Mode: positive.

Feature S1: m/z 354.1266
139.0537 [2] | 183.0264 [3] [C12H7S+] | 209.0271 [5] [C8H7N3O2S+•] | 210.0356 [14] | 212.0519 [1] | 221.1056 [15] | 227.0632 [1] [C13H11N2S+] | 247.1223 [5] [C17H15N2+] | 251.0175 [1] | 253.0799 [22] [C15H13N2S+] | 264.1525 [3] | 279.0981 [5] [C17H15N2S+ (C2H5NO2 lost)] | 294.9244 [1] | 294.9395 [1] | 306.1576 [6] | 310.1368 [2] [C18H20N3S+ (CO2 lost)] | 312.1177 [3] [C17H18N3OS+ (C2H2O lost)] | 335.8398 [1] | 354.1280 [100] [precursor]
Interpretation: C19H20N3O2S+; most likely C19H19N3O2S as [M+H]+. No structure assigned. Class: Benzothiazepines. (p = 0.91). Elutes at 0.5 min.
Possible structures for C19H19N3O2S [M+H]+ (probability): 15% O=C(O)CN1CCN(C2=Nc3ccccc3Sc3ccccc32)CC1 (in silico); 5% CC(=O)ON1CCN(C2=Nc3ccccc3Sc3ccccc32)CC1 (in silico); 80% none of these

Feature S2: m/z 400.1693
178.0653 [3] | 221.1063 [61] [C12H15NO3+•] | 247.1225 [8] [C17H15N2+] | 269.0738 [7] [C15H13N2OS+] | 295.0934 [3] | 352.2027 [29] [C21H26N3O2+ (OS lost)] | 400.1700 [100] [precursor]
Interpretation: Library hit: Quetiapine Sulfoxide; C21H25N3O3S; [M+H]+; O=S1c2ccccc2N=C(N2CCN(CCOCCO)CC2)c2ccccc21. Compound class: Organoheterocyclic compounds / Benzothiazepines. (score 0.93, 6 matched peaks). Elutes at 0.5 min.

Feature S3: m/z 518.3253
104.1061 [13] | 119.0807 [2] | 119.0895 [2] | 122.0798 [1] | 184.0726 [18] [C5H15NO4P+] | 438.3778 [1] | 469.2722 [18] [C25H42O6P+ (CH7NO lost)] | 500.3055 [12] | 500.3268 [3] | 518.3219 [100] [precursor]
Interpretation: Fragments are those of a lysophosphatidylcholine. Mass fits LPC 18:3, C26H48NO7P, as [M+H]+. Elutes at 1.2 min.

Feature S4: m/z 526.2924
69.0700 [1] [C5H9+] | 89.0603 [2] | 133.0875 [2] | 145.1000 [2] | 181.1053 [2] | 209.1429 [2] | 311.2366 [1] | 327.2028 [7] | 354.2786 [2] | 354.2993 [1] [C21H40NO3+] | 385.2754 [28] [C25H37O3+] | 465.2348 [3] | 467.2691 [2] | 483.2539 [2] [C25H40O7P+ (C2H5N lost)] | 508.2794 [14] | 508.3041 [2] | 526.2925 [100] [precursor]
Interpretation: Composition C27H45NO7P+; not identified further. Class: Glycerophospholipids. (p = 1.00). Elutes at 1.4 min.

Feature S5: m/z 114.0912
55.0224 [3] | 55.0535 [11] [C4H7+ (C2H5NO lost)] | 79.0525 [9] | 96.0818 [12] [C6H10N+ (H2O lost)] | 97.0664 [3] | 114.0917 [100] [precursor]
Interpretation: C6H12NO+; most likely C6H11NO as [M+H]+. No structure assigned. (p = 0.92). Elutes at 3.2 min.
Possible structures for C6H11NO [M+H]+ (probability): 32% Caprolactam, OC1=NCCCCC1; 11% Cyclohexanone oxime, ON=C1CCCCC1; 57% none of these

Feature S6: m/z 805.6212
125.1085 [2] [C7H13N2+] | 146.9798 [2] | 184.0731 [32] | 600.5164 [2] | 621.4804 [4] | 622.4853 [18] | 745.4872 [3] | 746.4803 [21] | 761.5490 [1] | 782.5636 [7] | 786.6004 [2] | 787.6176 [2] | 805.6168 [100] [precursor]
Interpretation: Composition C45H87N2NaO6P+; not identified further. This ion alone may not settle the call. (p = 0.91). Elutes at 6.3 min.

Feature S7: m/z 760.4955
184.0745 [100] [C5H15NO4P+] | 185.0774 [36] | 186.0789 [15] | 758.1359 [6]
Interpretation: The ion is best explained as C43H71NO8P+. Elutes at 6.5 min.

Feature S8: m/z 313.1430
59.0626 [7] | 91.0554 [75] [C7H7+] | 149.0226 [100] [C8H5O3+] | 205.0868 [23] [C12H13O3+] | 239.0689 [5] | 313.1393 [21]
Interpretation: Composition C19H21O4+; not identified further. Class: Benzene and substituted derivatives. (p = 1.00). Elutes at 7.6 min.

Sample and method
Organism: Homo sapiens
Clinical group: bipolar disorder (type I)
Material: fasted plasma
Method: positive mode QTOF
Study: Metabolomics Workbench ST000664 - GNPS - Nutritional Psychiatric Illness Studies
